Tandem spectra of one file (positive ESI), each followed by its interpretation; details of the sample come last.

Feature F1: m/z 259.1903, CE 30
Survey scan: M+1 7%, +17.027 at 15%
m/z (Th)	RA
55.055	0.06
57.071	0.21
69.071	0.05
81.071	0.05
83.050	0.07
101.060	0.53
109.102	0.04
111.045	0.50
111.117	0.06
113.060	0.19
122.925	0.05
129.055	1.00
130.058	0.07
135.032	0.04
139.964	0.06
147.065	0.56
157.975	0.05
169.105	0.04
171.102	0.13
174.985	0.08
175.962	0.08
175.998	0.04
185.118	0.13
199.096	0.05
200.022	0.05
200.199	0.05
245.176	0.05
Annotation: Main product ions: 147.065 C6H11O4+, 129.055 C6H9O3+, 111.045 C6H7O2+, 101.060 C5H9O2+. Likely formula C14H26O4 ([M+H]+, ion C14H27O4+). Confidence 0.99. RT = 51.1 min.
Ranked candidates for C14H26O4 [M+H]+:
  Diisobutyl adipate, CC(C)COC(=O)CCCCC(=O)OCC(C)C 49%
  dibutyladipate, CCCCOC(=O)CCCCC(=O)OCCCC 13%
  other 38%

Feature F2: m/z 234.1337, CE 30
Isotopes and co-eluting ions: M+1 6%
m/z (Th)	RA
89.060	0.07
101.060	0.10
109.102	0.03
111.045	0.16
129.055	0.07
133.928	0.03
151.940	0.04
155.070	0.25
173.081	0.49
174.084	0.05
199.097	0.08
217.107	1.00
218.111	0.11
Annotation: Assigned ions: 217.107 C10H17O5+, 173.081 C8H13O4+, 155.070 C8H11O3+. The ion is C10H20NO5+. Confidence 1.00. RT = 51.3 min

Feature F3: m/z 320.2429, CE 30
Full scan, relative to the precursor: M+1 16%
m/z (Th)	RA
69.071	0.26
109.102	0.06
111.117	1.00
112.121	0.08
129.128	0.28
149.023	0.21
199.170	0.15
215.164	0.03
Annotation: Fragments: 129.128 C8H17O+, 111.117 C8H15+. Likely formula C16H30O5 ([M+NH4]+, ion C16H34NO5+). Confidence 0.95. RT = 51.1 min

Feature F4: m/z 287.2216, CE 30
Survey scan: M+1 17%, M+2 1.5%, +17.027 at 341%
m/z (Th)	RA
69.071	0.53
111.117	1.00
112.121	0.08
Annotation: Fragment formulas: 111.117 C8H15+, 69.071 C5H9+. 2,2,4-Trimethyl-1,3-pentadienol diisobutyrate, C16H30O4, [M+H]+, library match (level 2). SMILES C(=O)(OC(C(C)C)C(C)(C)COC(=O)C(C)C)C(C)C. RT = 51.4 min

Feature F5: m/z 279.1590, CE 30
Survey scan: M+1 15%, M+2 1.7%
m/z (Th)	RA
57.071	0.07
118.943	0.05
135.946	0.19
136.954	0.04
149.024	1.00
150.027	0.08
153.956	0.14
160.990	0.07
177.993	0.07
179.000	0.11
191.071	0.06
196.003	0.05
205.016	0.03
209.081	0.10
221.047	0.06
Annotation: Peaks explained: 209.081 C11H13O4+, 191.071 C11H11O3+, 149.024 C8H5O3+, 57.071 C4H9+. Likely formula C16H22O4 ([M+H]+, ion C16H23O4+). Class: Benzene and substituted derivatives. Confidence 1.00. RT = 51.4 min.
Ranked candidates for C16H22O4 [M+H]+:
  Dibutyl phthalate, CCCCOC(=O)c1ccccc1C(=O)OCCCC 30%
  Diisobutyl phthalate, CC(C)COC(=O)c1ccccc1C(=O)OCC(C)C 9%
  other 61%

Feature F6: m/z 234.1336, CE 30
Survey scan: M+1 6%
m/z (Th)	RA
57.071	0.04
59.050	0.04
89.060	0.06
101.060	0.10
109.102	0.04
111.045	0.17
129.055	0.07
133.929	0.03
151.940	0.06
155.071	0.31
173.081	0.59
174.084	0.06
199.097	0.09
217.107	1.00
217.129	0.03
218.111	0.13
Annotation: Peaks explained: 217.107 C10H17O5+, 173.081 C8H13O4+. The ion is C10H20NO5+. Confidence 1.00. RT = 51.8 min

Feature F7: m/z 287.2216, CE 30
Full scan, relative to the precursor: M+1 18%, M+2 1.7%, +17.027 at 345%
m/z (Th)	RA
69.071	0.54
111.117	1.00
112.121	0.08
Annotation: Fragments: 111.117 C8H15+, 69.071 C5H9+. [M+H]+, C16H30O4, CC(C)C(=O)OCC(C)(C)C(OC(=O)C(C)C)C(C)C, 2,2,4-Trimethyl-1,3-pentadienol diisobutyrate [level 2]. RT = 51.9 min

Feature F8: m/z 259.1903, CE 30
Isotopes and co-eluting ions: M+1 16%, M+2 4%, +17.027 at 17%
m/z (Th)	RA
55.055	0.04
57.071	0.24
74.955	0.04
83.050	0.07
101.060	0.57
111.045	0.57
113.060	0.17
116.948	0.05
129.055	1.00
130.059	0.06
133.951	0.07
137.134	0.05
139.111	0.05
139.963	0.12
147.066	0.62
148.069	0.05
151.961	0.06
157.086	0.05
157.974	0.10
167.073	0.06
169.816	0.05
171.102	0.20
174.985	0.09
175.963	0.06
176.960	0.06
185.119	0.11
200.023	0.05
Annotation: Main product ions: 147.066 C6H11O4+, 129.055 C6H9O3+, 101.060 C5H9O2+. Likely formula C14H26O4 ([M+H]+, ion C14H27O4+). Confidence 0.99. RT = 52.0 min.
Ranked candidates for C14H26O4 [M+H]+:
  Diisobutyl adipate, CC(C)COC(=O)CCCCC(=O)OCC(C)C 49%
  dibutyladipate, CCCCOC(=O)CCCCC(=O)OCCCC 13%
  other 38%

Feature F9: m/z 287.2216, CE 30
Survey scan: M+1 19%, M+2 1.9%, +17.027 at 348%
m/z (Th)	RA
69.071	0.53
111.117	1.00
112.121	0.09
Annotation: Peaks explained: 111.117 C8H15+, 69.071 C5H9+. Neutral formula C16H30O4 ([M+H]+); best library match 2,2,4-Trimethyl-1,3-pentadienol diisobutyrate, SMILES O(C(=O)C(C)C)C(C(C)C)C(C)(C)COC(=O)C(C)C. RT = 51.1 min

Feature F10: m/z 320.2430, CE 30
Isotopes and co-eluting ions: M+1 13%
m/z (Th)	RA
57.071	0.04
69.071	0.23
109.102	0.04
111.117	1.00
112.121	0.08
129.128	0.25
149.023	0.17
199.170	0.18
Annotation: Fragments: 199.170 C12H23O2+, 129.128 C8H17O+, 111.117 C8H15+, 69.071 C5H9+. Likely formula C16H30O5 ([M+NH4]+, ion C16H34NO5+). Confidence 0.96. RT = 51.7 min

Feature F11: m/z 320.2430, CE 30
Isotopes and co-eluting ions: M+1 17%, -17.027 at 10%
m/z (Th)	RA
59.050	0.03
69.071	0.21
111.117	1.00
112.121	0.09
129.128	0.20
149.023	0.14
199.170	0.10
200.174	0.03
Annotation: Peaks explained: 199.170 C12H23O2+, 129.128 C8H17O+, 111.117 C8H15+, 69.071 C5H9+. Likely formula C16H30O5 ([M+NH4]+, ion C16H34NO5+). Confidence 0.95. RT = 51.4 min

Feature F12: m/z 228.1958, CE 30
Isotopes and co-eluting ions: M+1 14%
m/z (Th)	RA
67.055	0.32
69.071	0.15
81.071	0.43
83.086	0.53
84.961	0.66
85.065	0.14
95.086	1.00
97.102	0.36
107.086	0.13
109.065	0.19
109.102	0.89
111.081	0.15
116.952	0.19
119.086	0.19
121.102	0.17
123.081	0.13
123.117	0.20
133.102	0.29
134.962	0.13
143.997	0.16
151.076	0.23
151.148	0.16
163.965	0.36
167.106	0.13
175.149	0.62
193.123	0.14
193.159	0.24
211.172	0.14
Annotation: Fragment formulas: 175.149 C13H19+, 109.102 C8H13+, 97.102 C7H13+, 95.086 C7H11+, 83.086 C6H11+, 81.071 C6H9+. Likely formula C13H22O2 ([M+NH4]+, ion C13H26NO2+). Confidence 0.91. RT = 51.3 min

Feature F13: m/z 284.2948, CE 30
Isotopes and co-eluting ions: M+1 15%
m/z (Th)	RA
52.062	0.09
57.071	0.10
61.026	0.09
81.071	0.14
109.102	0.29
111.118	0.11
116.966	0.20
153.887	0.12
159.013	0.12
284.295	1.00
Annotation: Peaks explained: 111.118 C8H15+, 109.102 C8H13+, 81.071 C6H9+, 57.071 C4H9+. The ion is C18H38NO+. Confidence 1.00. RT = 51.5 min

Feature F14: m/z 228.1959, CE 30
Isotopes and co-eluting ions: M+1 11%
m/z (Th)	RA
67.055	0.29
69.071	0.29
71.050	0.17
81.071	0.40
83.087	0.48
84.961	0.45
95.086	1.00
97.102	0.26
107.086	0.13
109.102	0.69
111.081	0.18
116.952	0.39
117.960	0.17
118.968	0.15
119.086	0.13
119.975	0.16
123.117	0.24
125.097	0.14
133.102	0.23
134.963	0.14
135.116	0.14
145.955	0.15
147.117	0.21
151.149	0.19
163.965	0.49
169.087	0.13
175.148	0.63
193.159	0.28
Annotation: Fragment formulas: 175.148 C13H19+, 109.102 C8H13+, 95.086 C7H11+, 83.087 C6H11+, 81.071 C6H9+, 67.055 C5H7+. The ion is C13H26NO2+. Confidence 0.99. RT = 51.9 min

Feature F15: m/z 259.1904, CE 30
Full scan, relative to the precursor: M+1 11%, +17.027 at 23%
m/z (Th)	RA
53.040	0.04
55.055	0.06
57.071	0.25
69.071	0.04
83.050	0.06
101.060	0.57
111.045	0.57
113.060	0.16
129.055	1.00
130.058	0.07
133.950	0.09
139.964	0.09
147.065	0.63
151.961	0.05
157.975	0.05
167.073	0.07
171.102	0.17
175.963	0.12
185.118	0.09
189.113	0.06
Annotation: Assigned ions: 147.065 C6H11O4+, 129.055 C6H9O3+, 111.045 C6H7O2+. Likely formula C14H26O4 ([M+H]+, ion C14H27O4+). Class: Fatty Acyls. Confidence 1.00. RT = 51.4 min.
Ranked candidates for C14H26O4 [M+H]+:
  Diisobutyl adipate, CC(C)COC(=O)CCCCC(=O)OCC(C)C 49%
  dibutyladipate, CCCCOC(=O)CCCCC(=O)OCCCC 13%
  other 38%

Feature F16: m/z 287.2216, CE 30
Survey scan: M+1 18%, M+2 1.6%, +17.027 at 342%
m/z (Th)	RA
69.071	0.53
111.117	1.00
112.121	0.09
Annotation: Main product ions: 111.117 C8H15+, 69.071 C5H9+. Neutral formula C16H30O4 ([M+H]+); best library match 2,2,4-Trimethyl-1,3-pentadienol diisobutyrate, SMILES CC(C)C(=O)OCC(C)(C)C(OC(=O)C(C)C)C(C)C. RT = 51.7 min

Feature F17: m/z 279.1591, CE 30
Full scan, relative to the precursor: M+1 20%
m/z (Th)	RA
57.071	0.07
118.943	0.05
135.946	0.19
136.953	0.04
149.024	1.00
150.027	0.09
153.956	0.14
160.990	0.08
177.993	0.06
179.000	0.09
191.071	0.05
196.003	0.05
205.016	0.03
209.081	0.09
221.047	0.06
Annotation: Assigned ions: 209.081 C11H13O4+, 149.024 C8H5O3+, 57.071 C4H9+. Likely formula C16H22O4 ([M+H]+, ion C16H23O4+). Class: Benzene and substituted derivatives. Confidence 1.00. RT = 51.1 min.
Ranked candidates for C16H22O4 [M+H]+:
  Dibutyl phthalate, CCCCOC(=O)c1ccccc1C(=O)OCCCC 30%
  Diisobutyl phthalate, CC(C)COC(=O)c1ccccc1C(=O)OCC(C)C 9%
  other 61%

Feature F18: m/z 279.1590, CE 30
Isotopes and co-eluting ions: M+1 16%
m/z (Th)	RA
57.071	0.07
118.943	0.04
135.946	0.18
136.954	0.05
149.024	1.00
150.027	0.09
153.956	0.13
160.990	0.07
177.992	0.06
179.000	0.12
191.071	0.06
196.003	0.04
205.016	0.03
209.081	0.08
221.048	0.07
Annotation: Likely formula C16H22O4 ([M+H]+, ion C16H23O4+). Confidence 1.00. RT = 52.0 min.
Ranked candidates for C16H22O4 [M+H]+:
  Dibutyl phthalate, CCCCOC(=O)c1ccccc1C(=O)OCCCC 30%
  Diisobutyl phthalate, CC(C)COC(=O)c1ccccc1C(=O)OCC(C)C 9%
  other 61%

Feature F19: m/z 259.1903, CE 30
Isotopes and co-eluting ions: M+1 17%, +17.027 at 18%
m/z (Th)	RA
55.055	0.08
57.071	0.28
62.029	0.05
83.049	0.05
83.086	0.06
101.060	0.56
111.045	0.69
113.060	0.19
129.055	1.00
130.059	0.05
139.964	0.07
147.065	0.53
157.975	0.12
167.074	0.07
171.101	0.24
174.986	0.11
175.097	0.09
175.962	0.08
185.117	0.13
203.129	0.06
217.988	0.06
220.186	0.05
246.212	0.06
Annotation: Fragment formulas: 129.055 C6H9O3+, 111.045 C6H7O2+, 101.060 C5H9O2+. Likely formula C14H26O4 ([M+H]+, ion C14H27O4+). Class: Fatty Acyls. Confidence 0.99. RT = 51.7 min.
Ranked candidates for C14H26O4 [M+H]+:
  Diisobutyl adipate, CC(C)COC(=O)CCCCC(=O)OCC(C)C 49%
  dibutyladipate, CCCCOC(=O)CCCCC(=O)OCCCC 13%
  other 38%

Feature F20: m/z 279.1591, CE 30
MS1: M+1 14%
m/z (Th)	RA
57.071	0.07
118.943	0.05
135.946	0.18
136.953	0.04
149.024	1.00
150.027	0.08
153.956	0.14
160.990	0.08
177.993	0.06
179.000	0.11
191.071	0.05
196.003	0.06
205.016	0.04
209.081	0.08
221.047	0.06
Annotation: Fragments: 209.081 C11H13O4+, 149.024 C8H5O3+, 57.071 C4H9+. Likely formula C16H22O4 ([M+H]+, ion C16H23O4+). Confidence 1.00. RT = 51.7 min.
Ranked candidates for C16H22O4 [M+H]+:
  Dibutyl phthalate, CCCCOC(=O)c1ccccc1C(=O)OCCCC 30%
  Diisobutyl phthalate, CC(C)COC(=O)c1ccccc1C(=O)OCC(C)C 9%
  other 61%

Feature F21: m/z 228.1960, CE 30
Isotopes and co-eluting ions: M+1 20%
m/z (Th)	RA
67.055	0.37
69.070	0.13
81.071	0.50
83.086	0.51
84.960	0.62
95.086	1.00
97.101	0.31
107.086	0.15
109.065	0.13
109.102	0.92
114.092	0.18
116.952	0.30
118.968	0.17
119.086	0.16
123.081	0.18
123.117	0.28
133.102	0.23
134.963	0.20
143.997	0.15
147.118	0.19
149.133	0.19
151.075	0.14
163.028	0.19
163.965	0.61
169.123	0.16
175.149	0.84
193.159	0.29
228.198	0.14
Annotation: Fragment formulas: 175.149 C13H19+, 109.102 C8H13+, 95.086 C7H11+. The ion is C13H26NO2+. Confidence 0.97. RT = 51.6 min

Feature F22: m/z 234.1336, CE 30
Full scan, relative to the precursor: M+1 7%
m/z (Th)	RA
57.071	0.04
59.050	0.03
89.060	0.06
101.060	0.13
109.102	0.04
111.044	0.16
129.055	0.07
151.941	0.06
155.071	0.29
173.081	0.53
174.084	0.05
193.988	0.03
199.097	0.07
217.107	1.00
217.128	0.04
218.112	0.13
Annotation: Peaks explained: 217.107 C10H17O5+, 173.081 C8H13O4+, 155.071 C8H11O3+. The ion is C10H20NO5+. Confidence 1.00. RT = 51.5 min

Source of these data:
Species named by the depositors: Reticulitermes speratus
Acquired on: Q Exactive
This injection: isolate: SQMC_MT552; tissue: Secondary queen midgut content; organism: Reticulitermes speratus
